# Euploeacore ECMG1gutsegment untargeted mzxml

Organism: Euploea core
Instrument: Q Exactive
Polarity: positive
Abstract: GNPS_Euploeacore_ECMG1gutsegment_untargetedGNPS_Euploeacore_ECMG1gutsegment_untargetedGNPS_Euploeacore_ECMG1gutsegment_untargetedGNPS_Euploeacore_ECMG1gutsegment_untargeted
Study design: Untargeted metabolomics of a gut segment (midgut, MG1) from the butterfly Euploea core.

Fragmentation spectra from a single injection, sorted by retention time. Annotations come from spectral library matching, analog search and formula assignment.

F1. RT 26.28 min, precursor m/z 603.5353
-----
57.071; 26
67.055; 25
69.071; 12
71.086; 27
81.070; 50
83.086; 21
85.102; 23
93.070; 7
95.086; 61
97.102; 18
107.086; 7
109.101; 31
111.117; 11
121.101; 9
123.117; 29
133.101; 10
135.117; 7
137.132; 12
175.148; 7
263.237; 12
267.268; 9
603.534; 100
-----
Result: Composition C39H71O4+; not identified further. Likely class: Glycerolipids. (p = 0.99).
Peak formulas, by exact mass: 57.071 C4H9+; 67.055 C5H7+; 69.071 C5H9+; 71.086 C5H11+; 81.070 C6H9+; 83.086 C6H11+; 85.102 C6H13+; 93.070 C7H9+; 95.086 C7H11+; 97.102 C7H13+; 107.086 C8H11+; 109.101 C8H13+; 111.117 C8H15+; 121.101 C9H13+; 123.117 C9H15+; 133.101 C10H13+; 135.117 C10H15+; 137.132 C10H17+; 175.148 C13H19+; 263.237 C18H31O+; 267.268 C18H35O+; 603.534 C39H71O4+ (precursor)

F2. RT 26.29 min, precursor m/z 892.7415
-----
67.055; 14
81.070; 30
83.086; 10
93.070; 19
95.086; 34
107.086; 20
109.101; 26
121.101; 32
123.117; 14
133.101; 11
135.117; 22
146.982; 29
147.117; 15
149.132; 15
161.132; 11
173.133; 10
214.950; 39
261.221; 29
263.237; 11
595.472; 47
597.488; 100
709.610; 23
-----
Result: Lipid: TG 54:8 (C57H94O6, [M+NH4]+).
Peak formulas, by exact mass: 67.055 C5H7+; 81.070 C6H9+; 83.086 C6H11+; 93.070 C7H9+; 95.086 C7H11+; 107.086 C8H11+; 109.101 C8H13+; 121.101 C9H13+; 123.117 C9H15+; 133.101 C10H13+; 135.117 C10H15+; 147.117 C11H15+; 149.132 C11H17+; 161.132 C12H17+; 173.133 C13H17+; 261.221 C18H29O+; 263.237 C18H31O+; 595.472 C39H63O4+; 597.488 C39H65O4+

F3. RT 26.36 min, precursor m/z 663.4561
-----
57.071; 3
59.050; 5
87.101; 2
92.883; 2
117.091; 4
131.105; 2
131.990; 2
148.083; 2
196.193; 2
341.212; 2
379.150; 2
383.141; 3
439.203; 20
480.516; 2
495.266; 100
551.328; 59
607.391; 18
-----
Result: Neutral formula C42H63O4P ([M+H]+); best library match Tris(2,4-di-tert-butylphenyl)phosphate, SMILES CC(C)(C)c1ccc(OP(=O)(Oc2ccc(C(C)(C)C)cc2C(C)(C)C)Oc2ccc(C(C)(C)C)cc2C(C)(C)C)c(C(C)(C)C)c1. (Organic acids and derivatives / Organic phosphoric acids and derivatives).
Peak formulas, by exact mass: 383.141 C22H24O4P+; 439.203 C26H32O4P+; 495.266 C30H40O4P+ (C12H24 lost); 551.328 C34H48O4P+ (C8H16 lost); 607.391 C38H56O4P+ (C4H8 lost)

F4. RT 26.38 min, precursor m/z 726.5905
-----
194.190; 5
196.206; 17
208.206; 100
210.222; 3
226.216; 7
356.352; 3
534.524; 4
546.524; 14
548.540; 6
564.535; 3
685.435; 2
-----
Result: Likely formula C42H79NO8 ([M+H]+, ion C42H80NO8+). Likely class: Sphingolipids. (p = 0.99).
Peak formulas, by exact mass: 194.190 C13H24N+; 196.206 C13H26N+; 208.206 C14H26N+; 226.216 C14H28NO+; 546.524 C36H68NO2+ (C6H12O6 lost); 548.540 C36H70NO2+ (C6H10O6 lost)

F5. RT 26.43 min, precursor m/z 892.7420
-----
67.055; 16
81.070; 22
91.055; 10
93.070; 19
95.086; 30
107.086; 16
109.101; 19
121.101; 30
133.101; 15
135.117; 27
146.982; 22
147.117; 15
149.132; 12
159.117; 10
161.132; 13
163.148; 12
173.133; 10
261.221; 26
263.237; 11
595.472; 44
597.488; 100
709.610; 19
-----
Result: Lipid: TG 54:8 (C57H94O6, [M+NH4]+).
Peak formulas, by exact mass: 67.055 C5H7+; 81.070 C6H9+; 91.055 C7H7+; 93.070 C7H9+; 95.086 C7H11+; 107.086 C8H11+; 109.101 C8H13+; 121.101 C9H13+; 133.101 C10H13+; 135.117 C10H15+; 147.117 C11H15+; 149.132 C11H17+; 159.117 C12H15+; 161.132 C12H17+; 163.148 C12H19+; 173.133 C13H17+; 261.221 C18H29O+; 263.237 C18H31O+; 595.472 C39H63O4+; 597.488 C39H65O4+; 709.610 C47H81O4+ (C10H17NO2 lost)

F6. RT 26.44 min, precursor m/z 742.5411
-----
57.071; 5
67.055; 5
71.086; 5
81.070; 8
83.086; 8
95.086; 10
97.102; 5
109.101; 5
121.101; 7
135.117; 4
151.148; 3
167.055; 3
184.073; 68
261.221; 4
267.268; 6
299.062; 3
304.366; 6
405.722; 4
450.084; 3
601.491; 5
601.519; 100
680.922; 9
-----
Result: Composition C41H77NO8P+; not identified further. (p = 0.98).
Peak formulas, by exact mass: 57.071 C4H9+; 67.055 C5H7+; 71.086 C5H11+; 81.070 C6H9+; 83.086 C6H11+; 95.086 C7H11+; 97.102 C7H13+; 109.101 C8H13+; 121.101 C9H13+; 135.117 C10H15+; 184.073 C5H15NO4P+; 261.221 C18H29O+; 267.268 C18H35O+; 601.519 C39H69O4+ (C2H8NO4P lost)

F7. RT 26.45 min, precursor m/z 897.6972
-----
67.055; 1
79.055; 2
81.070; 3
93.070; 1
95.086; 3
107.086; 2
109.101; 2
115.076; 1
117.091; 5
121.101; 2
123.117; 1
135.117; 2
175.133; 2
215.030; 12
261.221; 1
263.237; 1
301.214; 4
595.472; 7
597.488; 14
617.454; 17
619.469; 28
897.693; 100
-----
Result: Likely formula C57H94O6 ([M+Na]+, ion C57H94NaO6+). Likely class: Glycerolipids. (p = 0.90).
Peak formulas, by exact mass: 67.055 C5H7+; 79.055 C6H7+; 81.070 C6H9+; 93.070 C7H9+; 95.086 C7H11+; 107.086 C8H11+; 109.101 C8H13+; 115.076 C6H11O2+; 117.091 C6H13O2+; 121.101 C9H13+; 123.117 C9H15+; 135.117 C10H15+; 175.133 C9H19O3+; 261.221 C18H29O+; 263.237 C18H31O+; 301.214 C18H30NaO2+; 617.454 C39H62NaO4+; 619.469 C39H64NaO4+; 897.693 C57H94NaO6+ (precursor)

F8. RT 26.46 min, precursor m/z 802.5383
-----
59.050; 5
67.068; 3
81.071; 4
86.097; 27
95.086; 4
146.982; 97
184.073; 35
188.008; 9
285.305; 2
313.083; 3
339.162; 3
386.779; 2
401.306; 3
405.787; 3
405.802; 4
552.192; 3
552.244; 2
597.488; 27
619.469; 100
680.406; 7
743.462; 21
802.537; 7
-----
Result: Likely formula C44H78NO8P ([M+Na]+, ion C44H78NNaO8P+). Likely class: Glycerophospholipids. (p = 0.93).
Peak formulas, by exact mass: 59.050 C3H7O+; 81.071 C6H9+; 86.097 C5H12N+; 95.086 C7H11+; 146.982 C2H5NaO4P+; 188.008 C4H8NNaO4P+; 743.462 C41H69NaO8P+ (C3H9N lost); 802.537 C44H78NNaO8P+ (precursor)

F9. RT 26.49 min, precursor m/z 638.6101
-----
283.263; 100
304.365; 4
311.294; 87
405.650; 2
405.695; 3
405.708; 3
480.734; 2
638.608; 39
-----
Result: Composition C40H80NO4+; not identified further. (p = 0.90).
Peak formulas, by exact mass: 283.263 C18H35O2+; 311.294 C20H39O2+; 638.608 C40H80NO4+ (precursor)

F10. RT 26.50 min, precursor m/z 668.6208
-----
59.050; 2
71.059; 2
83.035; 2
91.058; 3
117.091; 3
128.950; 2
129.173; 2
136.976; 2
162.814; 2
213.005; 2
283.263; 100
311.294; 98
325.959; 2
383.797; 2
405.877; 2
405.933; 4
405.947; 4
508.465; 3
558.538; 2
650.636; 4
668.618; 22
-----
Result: Best ion formula, uncertain: C41H82NO5+.
Peak formulas, by exact mass: 283.263 C18H35O2+; 311.294 C20H39O2+; 668.618 C41H82NO5+ (precursor)

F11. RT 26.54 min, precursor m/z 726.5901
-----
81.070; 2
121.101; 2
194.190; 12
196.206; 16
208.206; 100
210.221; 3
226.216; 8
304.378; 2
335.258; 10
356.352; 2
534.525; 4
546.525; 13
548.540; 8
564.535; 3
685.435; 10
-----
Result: Likely formula C42H79NO8 ([M+H]+, ion C42H80NO8+). Likely class: Sphingolipids. (p = 0.99).
Peak formulas, by exact mass: 194.190 C13H24N+; 196.206 C13H26N+; 208.206 C14H26N+; 226.216 C14H28NO+; 335.258 C21H35O3+; 534.525 C35H68NO2+ (C7H12O6 lost); 546.525 C36H68NO2+ (C6H12O6 lost); 548.540 C36H70NO2+ (C6H10O6 lost)

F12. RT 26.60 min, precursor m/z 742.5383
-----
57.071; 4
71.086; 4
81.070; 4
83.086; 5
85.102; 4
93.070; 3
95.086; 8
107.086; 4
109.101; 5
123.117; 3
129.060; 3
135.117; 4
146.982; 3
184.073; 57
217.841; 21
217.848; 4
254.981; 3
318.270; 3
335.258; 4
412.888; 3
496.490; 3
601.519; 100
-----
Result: Composition C41H77NO8P+; not identified further. Likely class: Glycerophospholipids. (p = 1.00).
Peak formulas, by exact mass: 71.086 C5H11+; 81.070 C6H9+; 83.086 C6H11+; 95.086 C7H11+; 109.101 C8H13+; 135.117 C10H15+; 184.073 C5H15NO4P+; 601.519 C39H69O4+ (C2H8NO4P lost)

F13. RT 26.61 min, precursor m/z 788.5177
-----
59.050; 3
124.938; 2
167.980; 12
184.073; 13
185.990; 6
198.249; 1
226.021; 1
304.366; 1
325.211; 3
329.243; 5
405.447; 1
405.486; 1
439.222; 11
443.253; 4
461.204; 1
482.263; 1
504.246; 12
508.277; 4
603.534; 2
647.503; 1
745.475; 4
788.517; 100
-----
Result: Unknown.

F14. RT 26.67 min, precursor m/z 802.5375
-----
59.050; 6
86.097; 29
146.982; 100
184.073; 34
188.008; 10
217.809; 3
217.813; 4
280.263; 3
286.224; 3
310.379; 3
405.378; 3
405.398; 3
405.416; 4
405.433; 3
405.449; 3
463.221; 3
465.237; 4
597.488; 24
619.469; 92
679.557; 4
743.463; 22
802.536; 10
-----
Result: Likely formula C44H78NO8P ([M+Na]+, ion C44H78NNaO8P+). Likely class: Glycerophospholipids. (p = 0.93).
Peak formulas, by exact mass: 59.050 C3H7O+; 86.097 C5H12N+; 146.982 C2H5NaO4P+; 188.008 C4H8NNaO4P+; 465.237 C23H39NaO6P+; 743.463 C41H69NaO8P+ (C3H9N lost); 802.536 C44H78NNaO8P+ (precursor)

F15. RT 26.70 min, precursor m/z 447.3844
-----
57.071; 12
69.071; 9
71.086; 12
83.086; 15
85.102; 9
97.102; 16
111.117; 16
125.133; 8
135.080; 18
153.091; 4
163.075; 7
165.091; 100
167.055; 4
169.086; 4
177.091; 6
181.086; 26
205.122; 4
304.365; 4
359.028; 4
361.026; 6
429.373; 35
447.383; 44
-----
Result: Likely formula C29H50O3 ([M+H]+, ion C29H51O3+). Likely class: Prenol lipids. (p = 0.82).
Peak formulas, by exact mass: 57.071 C4H9+; 69.071 C5H9+; 71.086 C5H11+; 83.086 C6H11+; 85.102 C6H13+; 97.102 C7H13+; 111.117 C8H15+; 125.133 C9H17+; 135.080 C9H11O+; 153.091 C9H13O2+; 163.075 C10H11O2+; 165.091 C10H13O2+; 169.086 C9H13O3+; 177.091 C11H13O2+; 181.086 C10H13O3+; 205.122 C13H17O2+; 429.373 C29H49O2+ (H2O lost); 447.383 C29H51O3+ (precursor)
Chance of each structure for C29H50O3 [M+H]+: 50% Tocopherylquinone, CC1=C(C)C(=O)C(CCC(C)(O)CCCC(C)CCCC(C)CCCC(C)C)=C(C)C1=O; 6% CC1=C(C)C(=O)C2(CCC(C)CCCC(C)CCCC(C)CCCC(C)C)OC2(C)C1=O; 6% CC1=C(C)C2=C(CCC(C)(CCCC(C)CCCC(C)CCCC(C)C)O2)C(C)(O)C1=O; 5% Cc1c(O)c(C)c2c(c1CO)OC(C)(CCCC(C)CCCC(C)CCCC(C)C)CC2; 4% CC1=C(C)C(C)(O)C(=O)C2=C1OC(C)(CCCC(C)CCCC(C)CCCC(C)C)CC2; 29% not listed

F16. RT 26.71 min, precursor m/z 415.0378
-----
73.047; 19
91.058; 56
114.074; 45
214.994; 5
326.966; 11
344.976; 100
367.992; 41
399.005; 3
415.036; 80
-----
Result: Not annotated.

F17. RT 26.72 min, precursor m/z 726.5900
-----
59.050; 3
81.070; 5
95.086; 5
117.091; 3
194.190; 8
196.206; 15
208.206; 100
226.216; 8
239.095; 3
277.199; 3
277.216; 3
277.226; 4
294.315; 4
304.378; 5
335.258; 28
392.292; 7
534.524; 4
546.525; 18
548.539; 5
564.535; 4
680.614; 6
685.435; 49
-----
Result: Likely formula C42H79NO8 ([M+H]+, ion C42H80NO8+). Likely class: Sphingolipids. (p = 0.96).
Peak formulas, by exact mass: 81.070 C6H9+; 95.086 C7H11+; 194.190 C13H24N+; 196.206 C13H26N+; 208.206 C14H26N+; 226.216 C14H28NO+; 335.258 C21H35O3+; 546.525 C36H68NO2+ (C6H12O6 lost); 548.539 C36H70NO2+ (C6H10O6 lost); 564.535 C36H70NO3+ (C6H10O5 lost)

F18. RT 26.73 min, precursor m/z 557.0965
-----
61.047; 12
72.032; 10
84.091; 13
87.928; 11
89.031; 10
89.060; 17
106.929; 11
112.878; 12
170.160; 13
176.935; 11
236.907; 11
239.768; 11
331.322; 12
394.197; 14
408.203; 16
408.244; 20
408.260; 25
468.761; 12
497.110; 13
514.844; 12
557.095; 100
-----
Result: Unassigned.

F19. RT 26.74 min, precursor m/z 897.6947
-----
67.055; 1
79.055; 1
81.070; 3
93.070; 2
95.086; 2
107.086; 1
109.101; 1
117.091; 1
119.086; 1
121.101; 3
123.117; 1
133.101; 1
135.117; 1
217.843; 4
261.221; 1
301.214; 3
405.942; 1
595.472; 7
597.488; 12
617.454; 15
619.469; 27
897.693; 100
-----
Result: Likely formula C57H94O6 ([M+Na]+, ion C57H94NaO6+). Likely class: Glycerolipids. (p = 0.92).
Peak formulas, by exact mass: 67.055 C5H7+; 79.055 C6H7+; 81.070 C6H9+; 93.070 C7H9+; 95.086 C7H11+; 107.086 C8H11+; 109.101 C8H13+; 117.091 C6H13O2+; 119.086 C9H11+; 121.101 C9H13+; 123.117 C9H15+; 133.101 C10H13+; 135.117 C10H15+; 261.221 C18H29O+; 301.214 C18H30NaO2+; 617.454 C39H62NaO4+; 619.469 C39H64NaO4+; 897.693 C57H94NaO6+ (precursor)

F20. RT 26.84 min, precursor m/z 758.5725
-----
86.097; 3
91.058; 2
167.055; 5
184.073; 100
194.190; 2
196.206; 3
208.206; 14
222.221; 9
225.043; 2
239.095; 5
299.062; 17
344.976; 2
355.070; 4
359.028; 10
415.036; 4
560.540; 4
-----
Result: Fragments are those of a phosphatidylcholine. Mass fits PC 34:2, C42H80NO8P, as [M+H]+.
Peak formulas, by exact mass: 184.073 C5H15NO4P+; 208.206 C14H26N+; 222.221 C15H28N+

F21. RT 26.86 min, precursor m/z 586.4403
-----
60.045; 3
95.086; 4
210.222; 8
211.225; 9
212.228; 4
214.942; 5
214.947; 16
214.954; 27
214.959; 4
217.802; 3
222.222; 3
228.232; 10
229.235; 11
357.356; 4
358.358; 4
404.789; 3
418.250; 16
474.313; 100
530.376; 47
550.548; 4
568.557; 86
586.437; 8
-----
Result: Not annotated.

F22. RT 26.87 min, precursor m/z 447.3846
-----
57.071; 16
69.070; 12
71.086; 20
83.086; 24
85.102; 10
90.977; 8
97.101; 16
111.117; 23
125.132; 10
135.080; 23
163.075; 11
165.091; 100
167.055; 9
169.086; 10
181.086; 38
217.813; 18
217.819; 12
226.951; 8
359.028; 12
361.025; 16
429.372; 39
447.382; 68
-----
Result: Composition C29H51O3+; not identified further. Likely class: Prenol lipids. (p = 0.95).
Peak formulas, by exact mass: 57.071 C4H9+; 69.070 C5H9+; 71.086 C5H11+; 83.086 C6H11+; 85.102 C6H13+; 97.101 C7H13+; 111.117 C8H15+; 125.132 C9H17+; 135.080 C9H11O+; 163.075 C10H11O2+; 165.091 C10H13O2+; 169.086 C9H13O3+; 181.086 C10H13O3+; 429.372 C29H49O2+ (H2O lost); 447.382 C29H51O3+ (precursor)

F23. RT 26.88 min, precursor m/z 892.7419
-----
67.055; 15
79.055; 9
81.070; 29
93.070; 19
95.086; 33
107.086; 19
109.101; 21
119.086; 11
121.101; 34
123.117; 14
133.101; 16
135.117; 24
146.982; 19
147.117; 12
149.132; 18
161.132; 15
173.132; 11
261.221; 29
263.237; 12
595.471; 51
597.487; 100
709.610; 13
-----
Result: [M+NH4]+ of TG 54:8, C57H94O6 (rule-based lipid annotation).
Peak formulas, by exact mass: 67.055 C5H7+; 79.055 C6H7+; 81.070 C6H9+; 93.070 C7H9+; 95.086 C7H11+; 107.086 C8H11+; 109.101 C8H13+; 119.086 C9H11+; 121.101 C9H13+; 123.117 C9H15+; 133.101 C10H13+; 135.117 C10H15+; 147.117 C11H15+; 149.132 C11H17+; 161.132 C12H17+; 173.132 C13H17+; 261.221 C18H29O+; 263.237 C18H31O+; 595.471 C39H63O4+; 597.487 C39H65O4+

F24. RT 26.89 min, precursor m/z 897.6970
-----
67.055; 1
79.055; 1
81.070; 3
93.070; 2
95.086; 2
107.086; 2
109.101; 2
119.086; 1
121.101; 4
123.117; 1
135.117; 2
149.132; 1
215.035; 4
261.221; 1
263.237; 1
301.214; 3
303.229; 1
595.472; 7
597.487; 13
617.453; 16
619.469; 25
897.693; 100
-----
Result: Likely formula C57H94O6 ([M+Na]+, ion C57H94NaO6+). Likely class: Glycerolipids. (p = 0.93).
Peak formulas, by exact mass: 67.055 C5H7+; 79.055 C6H7+; 81.070 C6H9+; 93.070 C7H9+; 95.086 C7H11+; 107.086 C8H11+; 109.101 C8H13+; 119.086 C9H11+; 121.101 C9H13+; 123.117 C9H15+; 135.117 C10H15+; 149.132 C11H17+; 215.035 C12H7O4+; 263.237 C18H31O+; 301.214 C18H30NaO2+; 617.453 C39H62NaO4+; 619.469 C39H64NaO4+; 897.693 C57H94NaO6+ (precursor)

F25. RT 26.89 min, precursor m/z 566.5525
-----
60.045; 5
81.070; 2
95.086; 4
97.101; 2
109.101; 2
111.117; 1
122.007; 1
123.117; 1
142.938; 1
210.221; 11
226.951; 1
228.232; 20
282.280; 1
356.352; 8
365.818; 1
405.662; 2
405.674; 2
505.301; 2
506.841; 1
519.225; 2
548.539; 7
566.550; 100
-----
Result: Composition C36H72NO3+; not identified further. Likely class: Sphingolipids. (p = 0.99).
Peak formulas, by exact mass: 60.045 C2H6NO+; 81.070 C6H9+; 95.086 C7H11+; 97.101 C7H13+; 109.101 C8H13+; 111.117 C8H15+; 123.117 C9H15+; 210.221 C14H28N+; 228.232 C14H30NO+; 282.280 C18H36NO+; 356.352 C22H46NO2+; 548.539 C36H70NO2+ (H2O lost); 566.550 C36H72NO3+ (precursor)
